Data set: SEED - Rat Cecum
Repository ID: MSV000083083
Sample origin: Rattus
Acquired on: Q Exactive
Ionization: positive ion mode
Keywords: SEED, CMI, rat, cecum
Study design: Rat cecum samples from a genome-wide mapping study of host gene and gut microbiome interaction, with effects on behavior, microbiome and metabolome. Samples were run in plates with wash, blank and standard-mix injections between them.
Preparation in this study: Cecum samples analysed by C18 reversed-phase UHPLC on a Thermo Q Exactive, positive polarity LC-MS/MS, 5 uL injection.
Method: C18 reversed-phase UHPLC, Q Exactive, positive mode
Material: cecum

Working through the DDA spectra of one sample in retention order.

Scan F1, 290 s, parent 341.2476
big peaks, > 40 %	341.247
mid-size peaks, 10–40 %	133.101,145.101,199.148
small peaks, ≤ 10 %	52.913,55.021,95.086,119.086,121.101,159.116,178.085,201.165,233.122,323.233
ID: Ion formula C23H33O2+; adduct and structure open. Estimated probability 0.99.
Candidates, with the chance of each: Medrogestone, CC(=O)C1(C)CCC2C3C=C(C)C4=CC(=O)CCC4(C)C3CCC21C as [M+H]+: 0.33 | CC(=O)OC1CCC2(C)C(CCC3C4CC=C(C(C)=O)C4(C)CCC32)C1 as [M+H-H2O]+: 0.03 | C#CC1(O)CC2C(CCC3CC(=O)CCC32C)C2CCC(C(C)O)C21C as [M+H-H2O]+: 0.03 | none of these: 0.61
Peak formulas, by exact mass: 95.086 C7H11+ | 119.086 C9H11+ | 121.101 C9H13+ | 133.101 C10H13+ | 145.101 C11H13+ | 159.116 C12H15+ | 199.148 C15H19+ | 341.247 C23H33O2+ (precursor)

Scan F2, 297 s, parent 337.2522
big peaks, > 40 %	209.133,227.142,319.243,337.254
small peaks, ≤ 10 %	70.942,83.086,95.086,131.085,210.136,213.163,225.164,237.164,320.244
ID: Ion formula probably C24H33O+. Estimated probability 0.84.
Peak formulas, by exact mass: 83.086 C6H11+ | 95.086 C7H11+ | 131.085 C10H11+ | 209.133 C16H17+ | 225.164 C17H21+ | 227.142 C16H19O+ | 237.164 C18H21+ | 319.243 C24H31+ (loss of H2O) | 337.254 C24H33O+ (precursor)

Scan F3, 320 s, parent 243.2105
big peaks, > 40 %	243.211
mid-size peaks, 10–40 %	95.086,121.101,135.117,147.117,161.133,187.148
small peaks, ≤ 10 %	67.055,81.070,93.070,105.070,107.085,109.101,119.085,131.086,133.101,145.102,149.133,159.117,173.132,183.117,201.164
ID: Ion formula C18H27+; adduct and structure open. Estimated probability 1.00.
Peak formulas, by exact mass: 67.055 C5H7+ | 81.070 C6H9+ | 93.070 C7H9+ | 95.086 C7H11+ | 105.070 C8H9+ | 107.085 C8H11+ | 109.101 C8H13+ | 119.085 C9H11+ | 121.101 C9H13+ | 131.086 C10H11+ | 133.101 C10H13+ | 135.117 C10H15+ | 145.102 C11H13+ (loss of C7H14) | 147.117 C11H15+ (loss of C7H12) | 149.133 C11H17+ (loss of C7H10) | 159.117 C12H15+ (loss of C6H12) | 161.133 C12H17+ (loss of C6H10) | 173.132 C13H17+ (loss of C5H10) | 187.148 C14H19+ (loss of C4H8) | 201.164 C15H21+ (loss of C3H6) | 243.211 C18H27+ (precursor)

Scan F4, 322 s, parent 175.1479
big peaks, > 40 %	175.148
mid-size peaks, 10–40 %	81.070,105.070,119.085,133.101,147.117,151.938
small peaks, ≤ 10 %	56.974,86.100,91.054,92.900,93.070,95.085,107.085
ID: Ion formula C13H19+; adduct and structure open. Estimated probability 1.00.
Peak formulas, by exact mass: 81.070 C6H9+ (loss of C7H10) | 91.054 C7H7+ (loss of C6H12) | 93.070 C7H9+ (loss of C6H10) | 95.085 C7H11+ (loss of C6H8) | 105.070 C8H9+ (loss of C5H10) | 107.085 C8H11+ (loss of C5H8) | 119.085 C9H11+ (loss of C4H8) | 133.101 C10H13+ (loss of C3H6) | 147.117 C11H15+ (loss of C2H4) | 175.148 C13H19+ (precursor)

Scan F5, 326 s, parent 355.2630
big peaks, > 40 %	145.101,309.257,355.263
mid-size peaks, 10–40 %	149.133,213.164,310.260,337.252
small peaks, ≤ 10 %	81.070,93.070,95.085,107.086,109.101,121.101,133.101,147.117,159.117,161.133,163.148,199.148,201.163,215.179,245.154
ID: Ion formula C24H35O2+; adduct and structure open. Class: Steroids and steroid derivatives. Estimated probability 1.00.
Peak formulas, by exact mass: 81.070 C6H9+ | 93.070 C7H9+ | 95.085 C7H11+ | 107.086 C8H11+ | 109.101 C8H13+ | 121.101 C9H13+ | 133.101 C10H13+ | 145.101 C11H13+ | 147.117 C11H15+ | 149.133 C11H17+ | 159.117 C12H15+ | 161.133 C12H17+ | 163.148 C12H19+ | 199.148 C15H19+ | 201.163 C15H21+ | 213.164 C16H21+ | 215.179 C16H23+ | 245.154 C16H21O2+ | 309.257 C23H33+ (loss of CH2O2) | 337.252 C24H33O+ (loss of H2O) | 355.263 C24H35O2+ (precursor)

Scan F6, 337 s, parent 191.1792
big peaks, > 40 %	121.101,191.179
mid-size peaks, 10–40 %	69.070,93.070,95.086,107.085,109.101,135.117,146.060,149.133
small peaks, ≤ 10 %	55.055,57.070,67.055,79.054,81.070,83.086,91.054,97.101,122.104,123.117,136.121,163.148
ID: Ion formula C14H23+; adduct and structure open. Estimated probability 1.00.
Peak formulas, by exact mass: 55.055 C4H7+ | 69.070 C5H9+ | 81.070 C6H9+ | 83.086 C6H11+ | 93.070 C7H9+ (loss of C7H14) | 95.086 C7H11+ (loss of C7H12) | 97.101 C7H13+ (loss of C7H10) | 107.085 C8H11+ (loss of C6H12) | 109.101 C8H13+ (loss of C6H10) | 121.101 C9H13+ (loss of C5H10) | 123.117 C9H15+ (loss of C5H8) | 135.117 C10H15+ (loss of C4H8) | 149.133 C11H17+ (loss of C3H6) | 191.179 C14H23+ (precursor)

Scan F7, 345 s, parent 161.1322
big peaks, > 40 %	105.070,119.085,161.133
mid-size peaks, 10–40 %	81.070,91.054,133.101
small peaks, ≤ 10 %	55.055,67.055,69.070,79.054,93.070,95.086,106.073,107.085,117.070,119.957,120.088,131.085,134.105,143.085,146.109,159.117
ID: Ion formula C12H17+; adduct and structure open. Estimated probability 0.99.
Peak formulas, by exact mass: 67.055 C5H7+ (loss of C7H10) | 69.070 C5H9+ (loss of C7H8) | 79.054 C6H7+ (loss of C6H10) | 81.070 C6H9+ (loss of C6H8) | 91.054 C7H7+ (loss of C5H10) | 93.070 C7H9+ (loss of C5H8) | 95.086 C7H11+ (loss of C5H6) | 105.070 C8H9+ (loss of C4H8) | 107.085 C8H11+ (loss of C4H6) | 119.085 C9H11+ (loss of C3H6) | 133.101 C10H13+ (loss of C2H4) | 161.133 C12H17+ (precursor)

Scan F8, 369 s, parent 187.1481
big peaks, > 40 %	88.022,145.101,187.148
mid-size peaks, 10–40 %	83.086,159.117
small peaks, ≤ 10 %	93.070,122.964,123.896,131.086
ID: Ion formula C14H19+; adduct and structure open. Estimated probability 1.00.
Peak formulas, by exact mass: 83.086 C6H11+ | 93.070 C7H9+ (loss of C7H10) | 131.086 C10H11+ (loss of C4H8) | 145.101 C11H13+ (loss of C3H6) | 159.117 C12H15+ (loss of C2H4) | 187.148 C14H19+ (precursor)

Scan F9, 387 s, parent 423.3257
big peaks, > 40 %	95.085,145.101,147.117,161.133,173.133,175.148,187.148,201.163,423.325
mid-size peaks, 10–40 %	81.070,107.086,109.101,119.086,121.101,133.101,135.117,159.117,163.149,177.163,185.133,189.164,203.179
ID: Ion formula C29H43O2+; adduct and structure open. Estimated probability 1.00.
Peak formulas, by exact mass: 81.070 C6H9+ | 95.085 C7H11+ | 107.086 C8H11+ | 109.101 C8H13+ | 119.086 C9H11+ | 121.101 C9H13+ | 133.101 C10H13+ | 135.117 C10H15+ | 145.101 C11H13+ | 147.117 C11H15+ | 159.117 C12H15+ | 161.133 C12H17+ | 163.149 C12H19+ | 173.133 C13H17+ | 175.148 C13H19+ | 177.163 C13H21+ | 185.133 C14H17+ | 187.148 C14H19+ | 189.164 C14H21+ | 201.163 C15H21+ | 203.179 C15H23+ | 423.325 C29H43O2+ (precursor)

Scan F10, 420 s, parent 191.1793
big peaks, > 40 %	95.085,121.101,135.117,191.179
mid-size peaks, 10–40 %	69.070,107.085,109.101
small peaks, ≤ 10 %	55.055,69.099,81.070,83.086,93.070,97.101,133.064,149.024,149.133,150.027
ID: Ion formula C14H23+; adduct and structure open. Estimated probability 1.00.
Peak formulas, by exact mass: 55.055 C4H7+ | 69.070 C5H9+ | 81.070 C6H9+ | 83.086 C6H11+ | 93.070 C7H9+ (loss of C7H14) | 95.085 C7H11+ (loss of C7H12) | 97.101 C7H13+ (loss of C7H10) | 107.085 C8H11+ (loss of C6H12) | 109.101 C8H13+ (loss of C6H10) | 121.101 C9H13+ (loss of C5H10) | 135.117 C10H15+ (loss of C4H8) | 149.133 C11H17+ (loss of C3H6) | 191.179 C14H23+ (precursor)

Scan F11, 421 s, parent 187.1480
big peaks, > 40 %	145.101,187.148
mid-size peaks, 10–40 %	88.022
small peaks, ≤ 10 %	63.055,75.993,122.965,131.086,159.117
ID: Ion formula C14H19+; adduct and structure open. Estimated probability 1.00.
Peak formulas, by exact mass: 131.086 C10H11+ (loss of C4H8) | 145.101 C11H13+ (loss of C3H6) | 159.117 C12H15+ (loss of C2H4) | 187.148 C14H19+ (precursor)

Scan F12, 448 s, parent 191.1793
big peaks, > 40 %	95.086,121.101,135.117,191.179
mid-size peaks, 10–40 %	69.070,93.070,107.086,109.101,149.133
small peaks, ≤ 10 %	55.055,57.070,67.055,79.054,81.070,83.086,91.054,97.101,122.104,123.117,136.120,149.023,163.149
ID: Ion formula C14H23+; adduct and structure open. Estimated probability 1.00.
Peak formulas, by exact mass: 55.055 C4H7+ | 67.055 C5H7+ | 69.070 C5H9+ | 79.054 C6H7+ | 81.070 C6H9+ | 83.086 C6H11+ | 93.070 C7H9+ (loss of C7H14) | 95.086 C7H11+ (loss of C7H12) | 97.101 C7H13+ (loss of C7H10) | 107.086 C8H11+ (loss of C6H12) | 109.101 C8H13+ (loss of C6H10) | 121.101 C9H13+ (loss of C5H10) | 123.117 C9H15+ (loss of C5H8) | 135.117 C10H15+ (loss of C4H8) | 149.133 C11H17+ (loss of C3H6) | 191.179 C14H23+ (precursor)

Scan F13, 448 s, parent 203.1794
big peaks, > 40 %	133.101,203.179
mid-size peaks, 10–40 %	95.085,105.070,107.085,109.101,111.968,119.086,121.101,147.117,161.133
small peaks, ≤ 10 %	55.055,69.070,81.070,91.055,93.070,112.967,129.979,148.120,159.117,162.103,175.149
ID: Ion formula C15H23+; adduct and structure open. Estimated probability 1.00.
Peak formulas, by exact mass: 55.055 C4H7+ | 69.070 C5H9+ | 81.070 C6H9+ | 91.055 C7H7+ | 93.070 C7H9+ | 95.085 C7H11+ | 105.070 C8H9+ (loss of C7H14) | 107.085 C8H11+ (loss of C7H12) | 109.101 C8H13+ (loss of C7H10) | 119.086 C9H11+ (loss of C6H12) | 121.101 C9H13+ (loss of C6H10) | 133.101 C10H13+ (loss of C5H10) | 147.117 C11H15+ (loss of C4H8) | 159.117 C12H15+ (loss of C3H8) | 161.133 C12H17+ (loss of C3H6) | 175.149 C13H19+ (loss of C2H4) | 203.179 C15H23+ (precursor)

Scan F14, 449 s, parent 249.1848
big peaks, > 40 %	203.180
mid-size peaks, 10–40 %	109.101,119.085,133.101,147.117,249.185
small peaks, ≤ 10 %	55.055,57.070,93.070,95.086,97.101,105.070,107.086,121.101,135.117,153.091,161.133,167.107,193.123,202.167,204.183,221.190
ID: Ion formula C16H25O2+; adduct and structure open. Estimated probability 1.00.
Peak formulas, by exact mass: 95.086 C7H11+ | 107.086 C8H11+ | 109.101 C8H13+ | 119.085 C9H11+ | 121.101 C9H13+ | 133.101 C10H13+ | 147.117 C11H15+ | 153.091 C9H13O2+ (loss of C7H12) | 167.107 C10H15O2+ (loss of C6H10) | 203.180 C15H23+ (loss of CH2O2) | 249.185 C16H25O2+ (precursor)

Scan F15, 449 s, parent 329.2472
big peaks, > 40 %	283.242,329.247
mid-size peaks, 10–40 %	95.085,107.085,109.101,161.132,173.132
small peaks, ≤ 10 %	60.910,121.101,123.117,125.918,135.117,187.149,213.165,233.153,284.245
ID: Ion formula C22H33O2+; adduct and structure open. Estimated probability 1.00.
Peak formulas, by exact mass: 95.085 C7H11+ | 107.085 C8H11+ | 109.101 C8H13+ | 121.101 C9H13+ | 123.117 C9H15+ | 135.117 C10H15+ | 161.132 C12H17+ | 173.132 C13H17+ | 187.149 C14H19+ | 213.165 C16H21+ | 283.242 C21H31+ (loss of CH2O2) | 329.247 C22H33O2+ (precursor)

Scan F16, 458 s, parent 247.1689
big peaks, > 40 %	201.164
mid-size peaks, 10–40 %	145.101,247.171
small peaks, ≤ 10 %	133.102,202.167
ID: Ion C16H23O2+, likely [M+H]+ of C16H22O2; structure open. Estimated probability 0.92.
Candidates for C16H22O2 [M+H]+, with the chance of each: 2-[4-[(1R,2R)-2-methylcyclohexyl]phenyl]propanoic acid, CC(C(=O)O)c1ccc(C2CCCCC2C)cc1: 0.12 | none of these: 0.88
Peak formulas, by exact mass: 133.102 C10H13+ | 145.101 C11H13+ | 201.164 C15H21+ (loss of CH2O2) | 247.171 C16H23O2+ (precursor)

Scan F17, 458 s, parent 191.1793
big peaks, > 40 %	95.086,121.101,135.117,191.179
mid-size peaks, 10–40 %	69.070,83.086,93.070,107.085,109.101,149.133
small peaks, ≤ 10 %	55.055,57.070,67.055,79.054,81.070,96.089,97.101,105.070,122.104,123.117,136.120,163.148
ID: Ion formula C14H23+; adduct and structure open. Estimated probability 1.00.
Peak formulas, by exact mass: 55.055 C4H7+ | 57.070 C4H9+ | 67.055 C5H7+ | 69.070 C5H9+ | 79.054 C6H7+ | 81.070 C6H9+ | 83.086 C6H11+ | 93.070 C7H9+ (loss of C7H14) | 95.086 C7H11+ (loss of C7H12) | 97.101 C7H13+ (loss of C7H10) | 107.085 C8H11+ (loss of C6H12) | 109.101 C8H13+ (loss of C6H10) | 121.101 C9H13+ (loss of C5H10) | 123.117 C9H15+ (loss of C5H8) | 135.117 C10H15+ (loss of C4H8) | 149.133 C11H17+ (loss of C3H6) | 191.179 C14H23+ (precursor)

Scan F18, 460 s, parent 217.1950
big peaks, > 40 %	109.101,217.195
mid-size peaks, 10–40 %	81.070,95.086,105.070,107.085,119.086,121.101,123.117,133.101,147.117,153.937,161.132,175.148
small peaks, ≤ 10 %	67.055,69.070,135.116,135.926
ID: Ion formula C16H25+; adduct and structure open. Estimated probability 1.00.
Peak formulas, by exact mass: 67.055 C5H7+ | 69.070 C5H9+ | 81.070 C6H9+ | 95.086 C7H11+ | 105.070 C8H9+ | 107.085 C8H11+ | 109.101 C8H13+ | 119.086 C9H11+ (loss of C7H14) | 121.101 C9H13+ (loss of C7H12) | 123.117 C9H15+ (loss of C7H10) | 133.101 C10H13+ (loss of C6H12) | 135.116 C10H15+ (loss of C6H10) | 147.117 C11H15+ (loss of C5H10) | 161.132 C12H17+ (loss of C4H8) | 175.148 C13H19+ (loss of C3H6) | 217.195 C16H25+ (precursor)

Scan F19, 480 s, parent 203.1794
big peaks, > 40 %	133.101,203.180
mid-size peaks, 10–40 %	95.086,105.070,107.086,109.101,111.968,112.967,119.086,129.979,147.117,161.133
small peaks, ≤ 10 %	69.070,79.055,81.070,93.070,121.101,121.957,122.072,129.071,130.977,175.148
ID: Ion formula C15H23+; adduct and structure open. Estimated probability 1.00.
Peak formulas, by exact mass: 69.070 C5H9+ | 79.055 C6H7+ | 81.070 C6H9+ | 93.070 C7H9+ | 95.086 C7H11+ | 105.070 C8H9+ (loss of C7H14) | 107.086 C8H11+ (loss of C7H12) | 109.101 C8H13+ (loss of C7H10) | 119.086 C9H11+ (loss of C6H12) | 121.101 C9H13+ (loss of C6H10) | 133.101 C10H13+ (loss of C5H10) | 147.117 C11H15+ (loss of C4H8) | 161.133 C12H17+ (loss of C3H6) | 175.148 C13H19+ (loss of C2H4) | 203.180 C15H23+ (precursor)

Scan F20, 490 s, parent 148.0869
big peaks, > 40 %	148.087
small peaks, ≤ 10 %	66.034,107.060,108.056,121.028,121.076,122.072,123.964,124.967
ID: Ion formula C8H10N3+; adduct and structure open. Estimated probability 1.00.
Peak formulas, by exact mass: 66.034 C4H4N+ (loss of C4H6N2) | 107.060 C6H7N2+ (loss of C2H3N) | 108.056 C5H6N3+ (loss of C3H4) | 121.076 C7H9N2+ (loss of HCN) | 122.072 C6H8N3+ (loss of C2H2) | 148.087 C8H10N3+ (precursor)

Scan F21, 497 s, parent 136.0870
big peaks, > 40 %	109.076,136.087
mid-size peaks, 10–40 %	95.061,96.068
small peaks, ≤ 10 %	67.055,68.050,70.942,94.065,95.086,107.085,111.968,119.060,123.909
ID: Ion formula C7H10N3+; adduct and structure open. Estimated probability 1.00.
Peak formulas, by exact mass: 67.055 C5H7+ (loss of C2H3N3) | 68.050 C4H6N+ (loss of C3H4N2) | 94.065 C6H8N+ (loss of CH2N2) | 95.061 C5H7N2+ (loss of C2H3N) | 109.076 C6H9N2+ (loss of HCN) | 119.060 C7H7N2+ (loss of NH3) | 136.087 C7H10N3+ (precursor)

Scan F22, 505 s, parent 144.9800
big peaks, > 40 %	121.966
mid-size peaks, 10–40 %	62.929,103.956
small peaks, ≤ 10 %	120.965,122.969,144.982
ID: Unassigned.

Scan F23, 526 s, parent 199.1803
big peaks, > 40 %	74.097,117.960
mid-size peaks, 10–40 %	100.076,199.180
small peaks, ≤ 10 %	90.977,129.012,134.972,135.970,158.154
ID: Ion C11H23N2O+, likely [M+H]+ of C11H22N2O; structure open. Class: Organic carbonic acids and derivatives. Estimated probability 0.99.
Candidates for C11H22N2O [M+H]+, with the chance of each: 3-cyclohexyl-1,1-diethylurea, CCN(CC)C(=O)NC1CCCCC1: 0.35 | none of these: 0.65
Peak formulas, by exact mass: 74.097 C4H12N+ | 100.076 C5H10NO+ (loss of C6H13N) | 158.154 C9H20NO+ (loss of C2H3N) | 199.180 C11H23N2O+ (precursor)

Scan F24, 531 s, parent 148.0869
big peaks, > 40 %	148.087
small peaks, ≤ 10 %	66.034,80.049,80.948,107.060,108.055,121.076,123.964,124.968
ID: Ion formula C8H10N3+; adduct and structure open. Estimated probability 1.00.
Peak formulas, by exact mass: 66.034 C4H4N+ (loss of C4H6N2) | 80.049 C5H6N+ (loss of C3H4N2) | 107.060 C6H7N2+ (loss of C2H3N) | 108.055 C5H6N3+ (loss of C3H4) | 121.076 C7H9N2+ (loss of HCN) | 148.087 C8H10N3+ (precursor)

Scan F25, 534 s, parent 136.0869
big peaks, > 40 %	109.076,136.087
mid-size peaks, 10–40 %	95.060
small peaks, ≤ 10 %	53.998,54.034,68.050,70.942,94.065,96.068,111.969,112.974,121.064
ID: Ion formula C7H10N3+; adduct and structure open. Estimated probability 1.00.
Peak formulas, by exact mass: 54.034 C3H4N+ (loss of C4H6N2) | 68.050 C4H6N+ (loss of C3H4N2) | 94.065 C6H8N+ (loss of CH2N2) | 95.060 C5H7N2+ (loss of C2H3N) | 109.076 C6H9N2+ (loss of HCN) | 136.087 C7H10N3+ (precursor)
